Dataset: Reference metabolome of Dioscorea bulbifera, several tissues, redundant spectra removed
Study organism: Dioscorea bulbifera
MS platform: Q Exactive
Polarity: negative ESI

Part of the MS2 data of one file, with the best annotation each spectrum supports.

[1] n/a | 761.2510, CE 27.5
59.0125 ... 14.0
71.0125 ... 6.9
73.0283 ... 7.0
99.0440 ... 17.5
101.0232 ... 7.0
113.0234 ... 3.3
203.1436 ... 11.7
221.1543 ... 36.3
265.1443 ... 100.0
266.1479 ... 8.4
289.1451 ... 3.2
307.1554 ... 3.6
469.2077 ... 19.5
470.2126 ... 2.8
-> No annotation.

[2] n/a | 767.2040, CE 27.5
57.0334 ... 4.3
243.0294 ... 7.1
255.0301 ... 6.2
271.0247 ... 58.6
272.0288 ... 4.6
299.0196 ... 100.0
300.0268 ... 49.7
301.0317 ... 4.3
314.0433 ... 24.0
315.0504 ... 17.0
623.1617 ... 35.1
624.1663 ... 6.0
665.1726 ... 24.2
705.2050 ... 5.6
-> Likely formula C34H40O20 ([M-H]-, ion C34H39O20-).
Annotated peaks: 243.0294 C13H7O5- | 300.0268 C15H8O7-• | 314.0433 C16H10O7-• | 315.0504 C16H11O7- | 623.1617 C28H31O16- | 665.1726 C30H33O17- | 705.2050 C33H37O17-

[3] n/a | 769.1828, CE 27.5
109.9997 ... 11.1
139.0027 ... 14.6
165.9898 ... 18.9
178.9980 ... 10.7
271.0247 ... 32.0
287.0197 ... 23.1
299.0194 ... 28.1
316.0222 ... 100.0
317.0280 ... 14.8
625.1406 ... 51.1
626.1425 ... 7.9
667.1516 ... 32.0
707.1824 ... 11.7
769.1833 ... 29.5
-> Likely formula C33H38O21 ([M-H]-, ion C33H37O21-).
Annotated peaks: 316.0222 C15H8O8-• | 625.1406 C27H29O17- | 667.1516 C29H31O18- | 707.1824 C32H35O18- | 769.1833 C33H37O21- precursor

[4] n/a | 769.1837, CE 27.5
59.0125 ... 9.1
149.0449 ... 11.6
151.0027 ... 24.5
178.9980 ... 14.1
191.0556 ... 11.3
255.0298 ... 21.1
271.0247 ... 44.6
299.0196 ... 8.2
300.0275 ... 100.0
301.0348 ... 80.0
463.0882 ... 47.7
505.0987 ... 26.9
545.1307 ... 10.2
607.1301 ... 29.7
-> Likely formula C33H38O21 ([M-H]-, ion C33H37O21-).
Annotated peaks: 149.0449 C5H9O5- | 191.0556 C7H11O6- | 300.0275 C15H8O7-• | 301.0348 C15H9O7- | 463.0882 C21H19O12- | 505.0987 C23H21O13- | 545.1307 C26H25O13- | 607.1301 C27H27O16-

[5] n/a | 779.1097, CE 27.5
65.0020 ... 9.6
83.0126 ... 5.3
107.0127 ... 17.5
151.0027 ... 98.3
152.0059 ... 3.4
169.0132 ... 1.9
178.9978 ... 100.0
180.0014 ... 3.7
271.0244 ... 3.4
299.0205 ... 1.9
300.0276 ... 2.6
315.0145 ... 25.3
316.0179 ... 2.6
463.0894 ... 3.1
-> Likely formula C36H28O20 ([M-H]-, ion C36H27O20-). Class: Flavonoids.

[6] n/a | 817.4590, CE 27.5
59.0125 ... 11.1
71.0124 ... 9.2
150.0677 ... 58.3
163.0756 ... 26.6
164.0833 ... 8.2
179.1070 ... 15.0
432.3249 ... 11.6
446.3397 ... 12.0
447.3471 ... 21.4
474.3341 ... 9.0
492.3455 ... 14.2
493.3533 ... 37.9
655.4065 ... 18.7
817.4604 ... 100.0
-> Composition C41H69O16-; not identified further.
Annotated peaks: 150.0677 C9H10O2-• | 163.0756 C10H11O2- | 164.0833 C10H12O2-• | 179.1070 C11H15O2- | 432.3249 C27H44O4-• | 446.3397 C28H46O4-• | 447.3471 C28H47O4- | 474.3341 C29H46O5-• | 492.3455 C29H48O6-• | 493.3533 C29H49O6- | 655.4065 C35H59O11- | 817.4604 C41H69O16- precursor

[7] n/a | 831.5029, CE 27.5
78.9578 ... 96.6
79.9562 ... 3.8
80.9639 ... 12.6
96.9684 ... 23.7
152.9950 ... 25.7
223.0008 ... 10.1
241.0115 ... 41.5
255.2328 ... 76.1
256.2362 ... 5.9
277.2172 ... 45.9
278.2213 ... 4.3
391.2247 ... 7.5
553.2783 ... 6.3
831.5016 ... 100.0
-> Fragments are those of a phosphatidylinositol. Mass fits PI 16:0_18:3, C43H77O13P, as [M-H]-. Chain lengths come from the fragments; sn-positions and double-bond positions are open.
Annotated peaks: 152.9950 C3H6O5P- | 223.0008 C6H8O7P- | 241.0115 C6H10O8P- | 255.2328 C16H31O2- | 277.2172 C18H29O2- | 391.2247 C19H36O6P- | 553.2783 C25H46O11P- | 831.5016 C43H76O13P- precursor

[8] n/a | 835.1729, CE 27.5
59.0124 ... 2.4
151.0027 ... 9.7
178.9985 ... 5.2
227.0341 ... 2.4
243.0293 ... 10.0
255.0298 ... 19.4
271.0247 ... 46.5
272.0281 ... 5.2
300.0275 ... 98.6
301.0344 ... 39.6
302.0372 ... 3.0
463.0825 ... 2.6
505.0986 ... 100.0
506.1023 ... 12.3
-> Composition C40H35O20-; not identified further. Class: Flavonoids.
Annotated peaks: 243.0293 C13H7O5- | 300.0275 C15H8O7-• | 301.0344 C15H9O7- | 505.0986 C23H21O13-

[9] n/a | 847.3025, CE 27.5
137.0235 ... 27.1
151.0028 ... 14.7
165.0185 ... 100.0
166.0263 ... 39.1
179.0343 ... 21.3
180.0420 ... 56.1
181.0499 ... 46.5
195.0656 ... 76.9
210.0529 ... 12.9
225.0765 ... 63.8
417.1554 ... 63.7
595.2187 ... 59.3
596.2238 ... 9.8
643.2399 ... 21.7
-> Likely formula C41H52O19 ([M-H]-, ion C41H51O19-).
Annotated peaks: 137.0235 C7H5O3- | 165.0185 C8H5O4- | 166.0263 C8H6O4-• | 179.0343 C9H7O4- | 180.0420 C9H8O4-• | 181.0499 C9H9O4- | 195.0656 C10H11O4- | 210.0529 C10H10O5-• | 225.0765 C11H13O5- | 417.1554 C22H25O8- | 595.2187 C32H35O11- | 643.2399 C33H39O13-

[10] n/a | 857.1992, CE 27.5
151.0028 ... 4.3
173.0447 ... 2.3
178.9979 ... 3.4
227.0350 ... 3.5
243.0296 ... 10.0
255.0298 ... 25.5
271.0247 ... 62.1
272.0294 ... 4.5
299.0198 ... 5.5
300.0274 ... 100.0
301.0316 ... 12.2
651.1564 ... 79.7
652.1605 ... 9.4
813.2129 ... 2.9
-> Likely formula C36H42O24 ([M-H]-, ion C36H41O24-). Class: Flavonoids.
Annotated peaks: 243.0296 C13H7O5- | 300.0274 C15H8O7-• | 651.1564 C29H31O17-

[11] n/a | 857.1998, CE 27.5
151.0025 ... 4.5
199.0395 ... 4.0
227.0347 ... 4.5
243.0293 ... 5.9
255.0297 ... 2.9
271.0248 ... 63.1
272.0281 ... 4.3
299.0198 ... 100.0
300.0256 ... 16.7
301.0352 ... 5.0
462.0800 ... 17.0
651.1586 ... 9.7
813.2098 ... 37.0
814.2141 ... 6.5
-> Likely formula C36H42O24 ([M-H]-, ion C36H41O24-). Class: Flavonoids.
Annotated peaks: 199.0395 C12H7O3- | 227.0347 C13H7O4- | 243.0293 C13H7O5- | 301.0352 C15H9O7- | 462.0800 C21H18O12-• | 651.1586 C29H31O17- | 813.2098 C35H41O22-

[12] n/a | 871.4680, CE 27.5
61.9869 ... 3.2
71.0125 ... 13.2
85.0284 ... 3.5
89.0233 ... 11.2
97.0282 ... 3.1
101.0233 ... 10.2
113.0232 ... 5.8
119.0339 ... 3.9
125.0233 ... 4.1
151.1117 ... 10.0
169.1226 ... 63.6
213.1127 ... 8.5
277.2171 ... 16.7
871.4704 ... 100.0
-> No confident match or formula.

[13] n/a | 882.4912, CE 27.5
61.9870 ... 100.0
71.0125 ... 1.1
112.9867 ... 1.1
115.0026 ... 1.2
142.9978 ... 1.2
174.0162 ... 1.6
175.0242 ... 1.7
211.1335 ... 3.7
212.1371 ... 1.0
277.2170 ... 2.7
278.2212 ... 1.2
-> Unknown.

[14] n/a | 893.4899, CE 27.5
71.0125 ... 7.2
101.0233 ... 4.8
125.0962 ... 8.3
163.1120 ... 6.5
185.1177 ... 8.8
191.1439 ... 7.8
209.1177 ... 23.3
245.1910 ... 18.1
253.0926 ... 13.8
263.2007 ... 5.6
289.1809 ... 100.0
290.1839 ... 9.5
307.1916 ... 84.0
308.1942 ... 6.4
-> Unassigned.

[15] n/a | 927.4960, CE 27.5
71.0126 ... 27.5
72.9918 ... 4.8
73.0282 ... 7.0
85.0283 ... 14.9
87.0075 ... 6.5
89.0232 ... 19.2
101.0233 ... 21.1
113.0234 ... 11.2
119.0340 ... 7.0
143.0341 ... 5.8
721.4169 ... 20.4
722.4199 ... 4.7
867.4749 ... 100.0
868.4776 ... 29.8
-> Unknown.

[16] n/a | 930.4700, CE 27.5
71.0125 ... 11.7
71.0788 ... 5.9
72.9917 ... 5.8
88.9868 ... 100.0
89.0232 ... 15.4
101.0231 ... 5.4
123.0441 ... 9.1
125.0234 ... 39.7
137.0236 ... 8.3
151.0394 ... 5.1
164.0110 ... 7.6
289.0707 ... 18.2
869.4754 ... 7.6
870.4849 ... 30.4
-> Unknown.

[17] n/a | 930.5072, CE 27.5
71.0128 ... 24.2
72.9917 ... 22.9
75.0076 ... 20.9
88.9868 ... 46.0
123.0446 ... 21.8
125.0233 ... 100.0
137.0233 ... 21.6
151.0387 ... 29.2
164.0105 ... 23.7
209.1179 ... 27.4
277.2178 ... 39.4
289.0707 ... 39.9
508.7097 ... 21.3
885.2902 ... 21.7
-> Unknown.

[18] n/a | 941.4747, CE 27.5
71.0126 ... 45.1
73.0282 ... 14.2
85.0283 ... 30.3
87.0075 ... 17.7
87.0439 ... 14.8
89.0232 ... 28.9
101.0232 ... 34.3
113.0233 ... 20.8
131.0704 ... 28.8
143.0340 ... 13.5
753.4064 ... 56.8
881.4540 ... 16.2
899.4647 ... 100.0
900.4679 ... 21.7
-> Composition C47H73O19-; not identified further.
Annotated peaks: 131.0704 C6H11O3- | 143.0340 C6H7O4- | 753.4064 C39H61O14- | 881.4540 C45H69O17- | 899.4647 C45H71O18-

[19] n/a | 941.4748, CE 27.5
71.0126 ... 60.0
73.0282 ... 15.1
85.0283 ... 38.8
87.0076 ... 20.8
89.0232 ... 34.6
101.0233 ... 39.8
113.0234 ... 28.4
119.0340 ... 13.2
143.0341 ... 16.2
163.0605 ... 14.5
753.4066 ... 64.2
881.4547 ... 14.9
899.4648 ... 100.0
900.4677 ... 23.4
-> Composition C47H73O19-; not identified further.
Annotated peaks: 113.0234 C5H5O3- | 119.0340 C4H7O4- | 143.0341 C6H7O4- | 163.0605 C6H11O5- | 753.4066 C39H61O14- | 881.4547 C45H69O17- | 899.4648 C45H71O18-

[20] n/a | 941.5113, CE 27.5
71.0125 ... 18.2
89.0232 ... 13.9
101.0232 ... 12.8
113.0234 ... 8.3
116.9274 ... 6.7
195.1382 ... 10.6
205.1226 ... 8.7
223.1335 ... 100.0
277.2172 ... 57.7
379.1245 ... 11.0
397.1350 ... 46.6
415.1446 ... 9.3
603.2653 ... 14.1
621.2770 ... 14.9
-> Not annotated.

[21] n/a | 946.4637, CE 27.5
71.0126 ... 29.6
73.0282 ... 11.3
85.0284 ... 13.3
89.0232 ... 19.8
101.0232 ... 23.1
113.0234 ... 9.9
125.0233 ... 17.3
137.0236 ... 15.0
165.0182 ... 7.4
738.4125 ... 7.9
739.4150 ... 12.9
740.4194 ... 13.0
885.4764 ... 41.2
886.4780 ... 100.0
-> Unassigned.

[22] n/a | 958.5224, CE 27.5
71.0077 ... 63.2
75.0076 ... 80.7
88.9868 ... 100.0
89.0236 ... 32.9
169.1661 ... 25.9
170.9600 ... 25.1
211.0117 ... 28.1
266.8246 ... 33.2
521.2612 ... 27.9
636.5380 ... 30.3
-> Unknown.

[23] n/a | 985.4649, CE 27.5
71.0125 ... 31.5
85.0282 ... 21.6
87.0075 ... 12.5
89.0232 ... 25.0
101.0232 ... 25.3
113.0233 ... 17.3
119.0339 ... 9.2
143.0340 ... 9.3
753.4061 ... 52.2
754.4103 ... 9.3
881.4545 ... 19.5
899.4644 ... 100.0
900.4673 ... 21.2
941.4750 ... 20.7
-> Likely formula C48H74O21 ([M-H]-, ion C48H73O21-).
Annotated peaks: 143.0340 C6H7O4- | 753.4061 C39H61O14- | 881.4545 C45H69O17- | 899.4644 C45H71O18- | 941.4750 C47H73O19-

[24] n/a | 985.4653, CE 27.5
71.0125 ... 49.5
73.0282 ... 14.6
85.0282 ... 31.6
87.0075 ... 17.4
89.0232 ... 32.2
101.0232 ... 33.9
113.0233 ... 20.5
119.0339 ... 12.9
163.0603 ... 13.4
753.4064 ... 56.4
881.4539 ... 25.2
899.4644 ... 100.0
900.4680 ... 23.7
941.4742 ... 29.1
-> Likely formula C48H74O21 ([M-H]-, ion C48H73O21-). Class: Steroids and steroid derivatives.
Annotated peaks: 163.0603 C6H11O5- | 753.4064 C39H61O14- | 881.4539 C45H69O17- | 899.4644 C45H71O18- | 941.4742 C47H73O19-

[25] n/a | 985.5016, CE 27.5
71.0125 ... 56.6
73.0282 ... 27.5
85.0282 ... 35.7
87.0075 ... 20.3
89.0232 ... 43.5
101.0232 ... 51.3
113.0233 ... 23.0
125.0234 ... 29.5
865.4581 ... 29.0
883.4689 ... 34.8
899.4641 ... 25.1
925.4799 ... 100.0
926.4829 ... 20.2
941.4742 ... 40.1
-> Composition C49H77O20-; not identified further.
Annotated peaks: 125.0234 C6H5O3- | 865.4581 C45H69O16- | 883.4689 C45H71O17- | 899.4641 C45H71O18- | 925.4799 C47H73O18- | 941.4742 C47H73O19-

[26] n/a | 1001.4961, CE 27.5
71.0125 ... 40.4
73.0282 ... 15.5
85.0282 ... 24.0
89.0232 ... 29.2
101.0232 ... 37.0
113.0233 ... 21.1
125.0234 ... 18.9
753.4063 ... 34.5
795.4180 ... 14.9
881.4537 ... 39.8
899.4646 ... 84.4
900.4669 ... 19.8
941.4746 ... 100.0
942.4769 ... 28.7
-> Composition C49H77O21-; not identified further. Class: Steroids and steroid derivatives.
Annotated peaks: 125.0234 C6H5O3- | 753.4063 C39H61O14- | 795.4180 C41H63O15- | 881.4537 C45H69O17- | 899.4646 C45H71O18- | 941.4746 C47H73O19-

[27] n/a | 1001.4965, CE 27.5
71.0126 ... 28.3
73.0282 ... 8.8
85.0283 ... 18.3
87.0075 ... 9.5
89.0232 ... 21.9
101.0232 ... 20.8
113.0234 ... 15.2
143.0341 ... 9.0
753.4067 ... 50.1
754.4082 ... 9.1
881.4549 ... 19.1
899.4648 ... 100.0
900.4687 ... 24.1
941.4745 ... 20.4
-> Composition C49H77O21-; not identified further.
Annotated peaks: 113.0234 C5H5O3- | 143.0341 C6H7O4- | 753.4067 C39H61O14- | 881.4549 C45H69O17- | 899.4648 C45H71O18- | 941.4745 C47H73O19-

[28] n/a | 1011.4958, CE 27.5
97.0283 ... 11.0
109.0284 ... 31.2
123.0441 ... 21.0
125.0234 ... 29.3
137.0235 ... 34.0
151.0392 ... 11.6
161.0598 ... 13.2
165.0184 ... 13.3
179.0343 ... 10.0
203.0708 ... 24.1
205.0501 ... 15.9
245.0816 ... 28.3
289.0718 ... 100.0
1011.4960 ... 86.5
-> No annotation.

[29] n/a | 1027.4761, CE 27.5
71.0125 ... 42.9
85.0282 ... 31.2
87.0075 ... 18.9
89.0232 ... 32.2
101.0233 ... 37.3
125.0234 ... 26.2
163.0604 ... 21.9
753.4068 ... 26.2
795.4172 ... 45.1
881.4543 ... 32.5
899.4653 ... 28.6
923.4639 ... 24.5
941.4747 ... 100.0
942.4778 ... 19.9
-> No confident match or formula.

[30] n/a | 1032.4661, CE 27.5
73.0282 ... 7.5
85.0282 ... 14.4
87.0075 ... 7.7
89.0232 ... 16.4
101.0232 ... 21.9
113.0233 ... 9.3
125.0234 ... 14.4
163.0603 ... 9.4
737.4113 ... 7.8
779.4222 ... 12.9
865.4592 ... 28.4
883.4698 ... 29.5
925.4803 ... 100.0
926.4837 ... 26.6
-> Not annotated.

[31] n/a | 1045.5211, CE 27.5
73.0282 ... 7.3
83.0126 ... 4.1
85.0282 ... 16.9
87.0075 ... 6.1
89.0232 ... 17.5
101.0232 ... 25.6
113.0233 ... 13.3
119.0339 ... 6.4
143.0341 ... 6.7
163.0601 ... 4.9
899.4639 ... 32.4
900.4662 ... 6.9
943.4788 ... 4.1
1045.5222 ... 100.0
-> Not annotated.

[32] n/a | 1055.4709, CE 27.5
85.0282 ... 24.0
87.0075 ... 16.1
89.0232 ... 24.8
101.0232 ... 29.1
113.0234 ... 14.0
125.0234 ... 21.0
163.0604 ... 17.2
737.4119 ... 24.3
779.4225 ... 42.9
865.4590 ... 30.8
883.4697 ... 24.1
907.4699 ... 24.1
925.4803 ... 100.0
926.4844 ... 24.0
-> No confident match or formula.

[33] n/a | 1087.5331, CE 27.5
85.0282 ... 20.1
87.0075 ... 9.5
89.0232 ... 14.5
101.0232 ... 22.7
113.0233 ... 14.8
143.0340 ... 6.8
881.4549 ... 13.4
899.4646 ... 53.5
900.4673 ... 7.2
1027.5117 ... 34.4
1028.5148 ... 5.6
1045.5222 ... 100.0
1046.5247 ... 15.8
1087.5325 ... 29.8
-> Composition C53H83O23-; not identified further.
Annotated peaks: 143.0340 C6H7O4- | 881.4549 C45H69O17- | 899.4646 C45H71O18- | 1027.5117 C51H79O21- | 1045.5222 C51H81O22- | 1087.5325 C53H83O23- precursor

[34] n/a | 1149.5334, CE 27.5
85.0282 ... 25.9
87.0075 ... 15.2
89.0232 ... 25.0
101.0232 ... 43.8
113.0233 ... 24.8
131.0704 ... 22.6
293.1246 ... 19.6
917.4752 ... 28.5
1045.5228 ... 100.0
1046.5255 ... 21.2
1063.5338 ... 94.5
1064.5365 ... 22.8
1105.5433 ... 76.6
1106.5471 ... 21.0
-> Composition C54H85O26-; not identified further.
Annotated peaks: 131.0704 C6H11O3- | 293.1246 C12H21O8- | 917.4752 C45H73O19- | 1045.5228 C51H81O22- | 1063.5338 C51H83O23- | 1105.5433 C53H85O24-
